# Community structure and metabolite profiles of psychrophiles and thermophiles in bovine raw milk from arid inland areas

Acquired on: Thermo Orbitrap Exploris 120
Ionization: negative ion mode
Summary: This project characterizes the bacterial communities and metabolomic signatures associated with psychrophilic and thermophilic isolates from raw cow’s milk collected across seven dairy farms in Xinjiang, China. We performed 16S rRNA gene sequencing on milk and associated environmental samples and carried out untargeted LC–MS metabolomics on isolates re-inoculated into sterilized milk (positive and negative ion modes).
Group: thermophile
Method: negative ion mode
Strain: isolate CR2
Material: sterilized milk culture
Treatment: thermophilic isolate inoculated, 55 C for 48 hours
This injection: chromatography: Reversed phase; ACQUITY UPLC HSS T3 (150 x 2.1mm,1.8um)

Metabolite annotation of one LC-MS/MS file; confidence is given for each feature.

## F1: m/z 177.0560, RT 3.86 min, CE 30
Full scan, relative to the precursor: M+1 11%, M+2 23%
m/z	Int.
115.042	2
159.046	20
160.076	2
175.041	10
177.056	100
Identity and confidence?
Likely formula C10H10O3 ([M-H]-, ion C10H9O3-).
Annotated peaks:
- 159.046 C10H7O2-
- 177.056 precursor
Candidates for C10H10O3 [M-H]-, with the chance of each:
- 1a,2,7,7a-tetrahydronaphtho[2,3-b]oxirene-2,7-diol, OC1c2ccccc2C(O)C2OC12 0.04
- Isosclerone, O=C1CCC(O)c2cccc(O)c21 0.03
- 1,2-Dihydroxy-3,4-epoxy-1,2,3,4-tetrahydronaphthalene, OC1c2ccccc2C2OC2C1O 0.03
- not listed 0.90

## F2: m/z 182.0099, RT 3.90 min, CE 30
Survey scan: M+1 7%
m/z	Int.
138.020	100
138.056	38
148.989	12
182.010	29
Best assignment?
Likely formula C7H5NO5 ([M-H]-, ion C7H4NO5-).
Annotated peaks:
- 138.020 C6H4NO3-
- 182.010 precursor
Candidates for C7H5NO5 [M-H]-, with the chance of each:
- 4-hydroxy-3-nitrobenzoic acid, O=C(O)c1ccc(O)c([N+](=O)[O-])c1 0.16
- 5-Nitrosalicylic acid, O=C(O)c1cc([N+](=O)[O-])ccc1O 0.09
- not listed 0.75

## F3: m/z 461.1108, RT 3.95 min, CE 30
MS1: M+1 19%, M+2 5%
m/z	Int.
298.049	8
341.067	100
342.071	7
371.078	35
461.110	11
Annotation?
Likely formula C22H22O11 ([M-H]-, ion C22H21O11-). Likely class: Flavonoids.
Annotated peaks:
- 341.067 C18H13O7-
- 371.078 C19H15O8-
- 461.110 precursor
Candidates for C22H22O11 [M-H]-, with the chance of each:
- Isoscoparin, COc1cc(-c2cc(=O)c3c(O)c(C4OC(CO)C(O)C(O)C4O)c(O)cc3o2)ccc1O 0.07
- Scoparin, COc1cc(-c2cc(=O)c3c(O)cc(O)c(C4OC(CO)C(O)C(O)C4O)c3o2)ccc1O 0.03
- not listed 0.90

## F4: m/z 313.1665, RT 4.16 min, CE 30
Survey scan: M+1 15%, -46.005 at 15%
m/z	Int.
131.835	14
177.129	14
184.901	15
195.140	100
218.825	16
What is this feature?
The ion is C16H25O6-.
Annotated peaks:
- 177.129 C12H17O-
- 195.140 C12H19O2-

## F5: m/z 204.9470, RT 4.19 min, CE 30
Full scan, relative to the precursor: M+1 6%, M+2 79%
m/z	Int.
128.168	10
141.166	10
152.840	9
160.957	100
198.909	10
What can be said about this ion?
Likely formula C7H4Cl2O3 ([M-H]-, ion C7H3Cl2O3-). Likely class: Benzene and substituted derivatives.
Annotated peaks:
- 160.957 C6H3Cl2O-
Candidates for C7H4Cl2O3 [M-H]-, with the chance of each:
- 3,5-Dichlorosalicylic acid, O=C(O)c1cc(Cl)cc(Cl)c1O 0.36
- 3,5-Dichloro-4-hydroxybenzoic acid, O=C(O)c1cc(Cl)c(O)c(Cl)c1 0.13
- not listed 0.51

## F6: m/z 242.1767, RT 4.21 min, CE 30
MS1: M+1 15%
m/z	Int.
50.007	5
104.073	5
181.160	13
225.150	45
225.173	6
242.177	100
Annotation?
The ion is C13H24NO3-.
Annotated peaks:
- 181.160 C12H21O-
- 225.150 C13H21O3-
- 242.177 precursor
Candidates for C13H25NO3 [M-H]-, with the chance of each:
- Val-C8:0, CCCCCCCC(=O)NC(C(=O)O)C(C)C 0.14
- 2-amino-4-oxotridecanoic acid, CCCCCCCCCC(=O)CC(N)C(=O)O 0.06
- 2-amino-8-oxotridecanoic acid, CCCCCC(=O)CCCCCC(N)C(=O)O 0.06
- not listed 0.74

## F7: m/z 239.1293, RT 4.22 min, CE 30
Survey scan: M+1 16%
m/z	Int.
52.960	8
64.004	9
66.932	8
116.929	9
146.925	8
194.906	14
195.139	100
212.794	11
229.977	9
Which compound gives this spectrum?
The ion is C13H19O4-.
Annotated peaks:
- 195.139 C12H19O2-

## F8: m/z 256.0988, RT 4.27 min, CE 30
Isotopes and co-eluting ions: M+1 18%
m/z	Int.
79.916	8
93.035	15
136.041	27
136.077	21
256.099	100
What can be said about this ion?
Likely formula C15H15NO3 ([M-H]-, ion C15H14NO3-).
Annotated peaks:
- 93.035 C6H5O-
- 136.041 C7H6NO2-
- 136.077 C8H10NO-
- 256.099 precursor
Candidates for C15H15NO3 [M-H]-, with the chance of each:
- 4-hydroxy-N-[2-(4-hydroxyphenyl)ethyl]benzamide, O=C(NCCc1ccc(O)cc1)c1ccc(O)cc1 0.48
- n-(2-hydroxybenzoyl) tyramine, O=C(NCCc1ccc(O)cc1)c1ccccc1O 0.09
- 4-hydroxy-N-[2-(2-hydroxyphenyl)ethyl]benzamide, O=C(NCCc1ccccc1O)c1ccc(O)cc1 0.05
- not listed 0.38

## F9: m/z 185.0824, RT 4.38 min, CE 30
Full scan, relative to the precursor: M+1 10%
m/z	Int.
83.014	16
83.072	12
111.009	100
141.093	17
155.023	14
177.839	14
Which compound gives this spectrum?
Likely formula C9H14O4 ([M-H]-, ion C9H13O4-).
Annotated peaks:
- 83.014 C4H3O2-
- 111.009 C5H3O3-
- 141.093 C8H13O2-

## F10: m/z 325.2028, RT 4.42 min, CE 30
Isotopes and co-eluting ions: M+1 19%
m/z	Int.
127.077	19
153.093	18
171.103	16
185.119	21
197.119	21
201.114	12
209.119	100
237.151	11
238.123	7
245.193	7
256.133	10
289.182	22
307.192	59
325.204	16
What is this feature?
Likely formula C18H30O5 ([M-H]-, ion C18H29O5-).
Annotated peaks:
- 127.077 C7H11O2-
- 153.093 C9H13O2-
- 171.103 C9H15O3-
- 185.119 C10H17O3-
- 197.119 C11H17O3-
- 201.114 C10H17O4-
- 209.119 C12H17O3-
- 237.151 C14H21O3-
- 245.193 C17H25O-
- 289.182 C18H25O3-
- 307.192 C18H27O4-
- 325.204 precursor

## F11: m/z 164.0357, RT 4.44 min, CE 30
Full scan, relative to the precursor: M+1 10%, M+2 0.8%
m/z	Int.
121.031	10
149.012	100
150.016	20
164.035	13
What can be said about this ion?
Likely formula C8H7NO3 ([M-H]-, ion C8H6NO3-).
Annotated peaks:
- 121.031 C7H5O2-
- 164.035 precursor

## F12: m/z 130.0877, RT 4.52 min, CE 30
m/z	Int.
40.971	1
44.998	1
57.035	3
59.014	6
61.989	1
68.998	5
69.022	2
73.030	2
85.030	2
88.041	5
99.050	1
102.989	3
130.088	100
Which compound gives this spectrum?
The ion is C6H12NO2-.
Annotated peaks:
- 44.998 CHO2-
- 57.035 C3H5O-
- 59.014 C2H3O2-
- 68.998 C3HO2-
- 73.030 C3H5O2-
- 85.030 C4H5O2-
- 88.041 C3H6NO2-
- 130.088 precursor

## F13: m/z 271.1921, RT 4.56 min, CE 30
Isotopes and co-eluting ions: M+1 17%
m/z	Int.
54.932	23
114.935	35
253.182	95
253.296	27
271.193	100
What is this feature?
The ion is C15H27O4-.
Annotated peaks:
- 253.182 C15H25O3-
- 271.193 precursor

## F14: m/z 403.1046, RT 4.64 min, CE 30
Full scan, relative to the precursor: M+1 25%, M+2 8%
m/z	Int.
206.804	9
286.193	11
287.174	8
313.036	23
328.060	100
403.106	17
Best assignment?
The ion is C20H19O9-.
Annotated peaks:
- 313.036 C16H9O7-
- 328.060 C17H12O7-•
- 403.106 precursor

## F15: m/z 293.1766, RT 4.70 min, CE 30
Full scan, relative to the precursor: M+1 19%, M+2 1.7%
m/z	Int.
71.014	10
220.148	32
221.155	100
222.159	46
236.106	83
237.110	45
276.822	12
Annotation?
Likely formula C17H26O4 ([M-H]-, ion C17H25O4-).
Annotated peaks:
- 71.014 C3H3O2-
- 220.148 C14H20O2-•
- 221.155 C14H21O2-
- 236.106 C13H16O4-•
Candidates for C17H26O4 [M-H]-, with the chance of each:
- CC(C)(C)C1=CC(O)(CCC(=O)O)C=C(C(C)(C)C)C1=O 0.32
- 2-(3,5-ditert-butyl-4-hydroxyphenoxy)propanoic acid, CC(Oc1cc(C(C)(C)C)c(O)c(C(C)(C)C)c1)C(=O)O 0.10
- not listed 0.58

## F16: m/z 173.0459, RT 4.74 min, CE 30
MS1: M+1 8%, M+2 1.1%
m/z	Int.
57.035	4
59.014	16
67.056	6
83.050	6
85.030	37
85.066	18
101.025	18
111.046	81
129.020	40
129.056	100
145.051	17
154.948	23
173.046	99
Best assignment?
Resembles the [M-H]- spectrum of 3-Hydroxyglutaric acid (O=C(O)CC(O)CC(=O)O, m/z 147.0299); the precursor differs by +C2H2. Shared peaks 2, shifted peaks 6. That gives C7H10O5 ([M-H]-). Treat the relationship as a lead only.
Annotated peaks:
- 57.035 C3H5O-
- 59.014 C2H3O2-
- 67.056 C5H7-
- 83.050 C5H7O-
- 85.030 C4H5O2-
- 85.066 C5H9O-
- 101.025 C4H5O3-
- 111.046 C6H7O2-
- 129.020 C5H5O4-
- 129.056 C6H9O3-
- 173.046 precursor

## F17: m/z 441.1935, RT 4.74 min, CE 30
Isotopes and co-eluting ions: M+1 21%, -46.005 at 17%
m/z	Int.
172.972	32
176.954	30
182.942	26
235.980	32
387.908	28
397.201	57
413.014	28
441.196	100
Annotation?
Unknown.

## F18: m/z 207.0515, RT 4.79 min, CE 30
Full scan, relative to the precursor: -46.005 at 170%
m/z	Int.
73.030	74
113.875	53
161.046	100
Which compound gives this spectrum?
The ion is C7H11O7-.
Annotated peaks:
- 73.030 C3H5O2-
- 161.046 C6H9O5-

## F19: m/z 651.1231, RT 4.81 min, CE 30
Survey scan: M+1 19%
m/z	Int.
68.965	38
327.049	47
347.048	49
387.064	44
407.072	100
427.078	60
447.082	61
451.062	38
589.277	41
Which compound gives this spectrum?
No annotation.

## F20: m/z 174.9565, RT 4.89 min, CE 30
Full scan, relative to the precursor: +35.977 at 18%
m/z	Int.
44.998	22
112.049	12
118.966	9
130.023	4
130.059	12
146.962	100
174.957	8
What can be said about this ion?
Unassigned.

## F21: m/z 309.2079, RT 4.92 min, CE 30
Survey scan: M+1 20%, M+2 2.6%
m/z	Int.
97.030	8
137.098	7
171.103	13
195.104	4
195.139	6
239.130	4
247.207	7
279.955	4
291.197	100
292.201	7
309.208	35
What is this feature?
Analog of FA 18:2;O; mass difference +13.9793, +O -H2. (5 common, 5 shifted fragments) That gives C18H30O4 ([M-H]-). The scaffold is a hypothesis.
Annotated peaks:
- 137.098 C9H13O-
- 171.103 C9H15O3-
- 195.139 C12H19O2-
- 247.207 C17H27O-
- 291.197 C18H27O3-
- 309.208 precursor

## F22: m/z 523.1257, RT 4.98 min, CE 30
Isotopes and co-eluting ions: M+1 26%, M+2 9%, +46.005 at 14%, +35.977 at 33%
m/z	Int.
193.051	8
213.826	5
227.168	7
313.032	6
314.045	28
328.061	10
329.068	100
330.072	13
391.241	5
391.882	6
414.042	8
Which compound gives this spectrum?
The ion is C27H23O11-.
Annotated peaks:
- 193.051 C10H9O4-
- 329.068 C17H13O7-

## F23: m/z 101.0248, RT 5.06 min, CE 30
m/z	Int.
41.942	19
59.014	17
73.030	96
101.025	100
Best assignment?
The ion is C4H5O3-.
Annotated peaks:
- 59.014 C2H3O2-
- 73.030 C3H5O2-
- 101.025 precursor

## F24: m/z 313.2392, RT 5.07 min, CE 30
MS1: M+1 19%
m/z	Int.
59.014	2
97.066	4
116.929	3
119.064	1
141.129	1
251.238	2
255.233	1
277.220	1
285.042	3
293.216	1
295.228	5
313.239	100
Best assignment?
The ion is C18H33O4-. Likely class: Fatty Acyls.
Annotated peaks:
- 59.014 C2H3O2-
- 97.066 C6H9O-
- 141.129 C9H17O-
- 251.238 C17H31O-
- 255.233 C16H31O2-
- 295.228 C18H31O3-
- 313.239 precursor

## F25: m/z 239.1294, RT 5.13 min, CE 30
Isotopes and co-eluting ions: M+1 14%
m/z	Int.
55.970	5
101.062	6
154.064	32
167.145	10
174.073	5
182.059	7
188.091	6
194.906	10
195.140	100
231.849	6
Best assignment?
Likely formula C13H20O4 ([M-H]-, ion C13H19O4-).
Annotated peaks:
- 101.062 C5H9O2-
- 154.064 C8H10O3-•
- 167.145 C11H19O-
- 195.140 C12H19O2-
Candidates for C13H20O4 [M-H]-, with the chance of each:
- CC(C)CC(=O)C1=C(O)C(CC(C)C)OC1=O 0.07
- CC(C)(C)C(=O)C1(O)OC(=O)C=C1C(C)(C)C (in silico) 0.07
- not listed 0.86

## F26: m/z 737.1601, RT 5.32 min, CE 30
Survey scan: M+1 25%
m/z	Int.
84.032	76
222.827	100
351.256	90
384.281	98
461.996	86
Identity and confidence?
Unknown.

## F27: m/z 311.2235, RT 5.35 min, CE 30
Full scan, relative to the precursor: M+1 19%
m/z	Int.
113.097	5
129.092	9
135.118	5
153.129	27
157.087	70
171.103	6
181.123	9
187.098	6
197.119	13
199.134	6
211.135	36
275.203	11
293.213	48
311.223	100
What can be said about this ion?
The ion is C18H31O4-. Likely class: Fatty Acyls.
Annotated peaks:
- 113.097 C7H13O-
- 129.092 C7H13O2-
- 135.118 C10H15-
- 153.129 C10H17O-
- 157.087 C8H13O3-
- 171.103 C9H15O3-
- 181.123 C11H17O2-
- 187.098 C9H15O4-
- 197.119 C11H17O3-
- 199.134 C11H19O3-
- 211.135 C12H19O3-
- 275.203 C18H27O2-
- 293.213 C18H29O3-
- 311.223 precursor

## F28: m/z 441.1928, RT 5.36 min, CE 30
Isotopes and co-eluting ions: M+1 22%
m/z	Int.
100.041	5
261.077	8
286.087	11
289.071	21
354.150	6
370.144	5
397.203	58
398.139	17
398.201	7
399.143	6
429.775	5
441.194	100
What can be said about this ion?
Likely formula C25H30O7 ([M-H]-, ion C25H29O7-).
Annotated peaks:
- 261.077 C14H13O5-
- 397.203 C24H29O5-
- 398.139 C22H22O7-•
- 441.194 precursor

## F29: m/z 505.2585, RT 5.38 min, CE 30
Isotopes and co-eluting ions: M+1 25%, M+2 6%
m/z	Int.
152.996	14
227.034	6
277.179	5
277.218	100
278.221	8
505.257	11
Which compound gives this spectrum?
LPG 18:3, C24H43O9P, [M-H]-; lysophosphatidylglycerol by its class-specific fragments.
Annotated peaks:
- 152.996 C3H6O5P-
- 227.034 C6H12O7P-
- 277.218 C18H29O2-
- 505.257 precursor

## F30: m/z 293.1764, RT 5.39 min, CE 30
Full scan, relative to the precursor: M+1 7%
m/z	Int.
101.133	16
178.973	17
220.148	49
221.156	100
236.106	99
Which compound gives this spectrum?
The ion is C17H25O4-.
Annotated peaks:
- 101.133 C7H17-
- 220.148 C14H20O2-•
- 221.156 C14H21O2-
- 236.106 C13H16O4-•

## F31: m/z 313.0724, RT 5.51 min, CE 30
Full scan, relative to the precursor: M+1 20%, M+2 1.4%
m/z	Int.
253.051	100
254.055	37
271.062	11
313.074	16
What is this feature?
The ion is C17H13O6-. Likely class: Flavonoids.
Annotated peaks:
- 253.051 C15H9O4-
- 271.062 C15H11O5-
- 313.074 precursor

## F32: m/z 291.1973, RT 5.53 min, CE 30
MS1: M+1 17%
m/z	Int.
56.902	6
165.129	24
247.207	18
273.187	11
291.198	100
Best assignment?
Likely formula C18H28O3 ([M-H]-, ion C18H27O3-).
Annotated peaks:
- 165.129 C11H17O-
- 247.207 C17H27O-
- 273.187 C18H25O2-
- 291.198 precursor
Candidates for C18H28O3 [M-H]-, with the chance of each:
- 8-[3-oxo-2-[(E)-pent-2-enyl]cyclopenten-1-yl]octanoic acid, CCC=CCC1=C(CCCCCCCC(=O)O)CCC1=O 0.28
- 10-OPDA, CCC=CCC1C=CC(=O)C1CCCCCCCC(=O)O 0.12
- CCCCC=CC1CCC(=O)C1CC=CCCCC(=O)O 0.04
- not listed 0.56

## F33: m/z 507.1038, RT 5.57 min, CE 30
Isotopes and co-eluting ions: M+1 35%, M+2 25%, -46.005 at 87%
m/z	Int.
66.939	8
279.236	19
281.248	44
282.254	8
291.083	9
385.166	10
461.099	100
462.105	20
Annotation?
No confident match or formula.
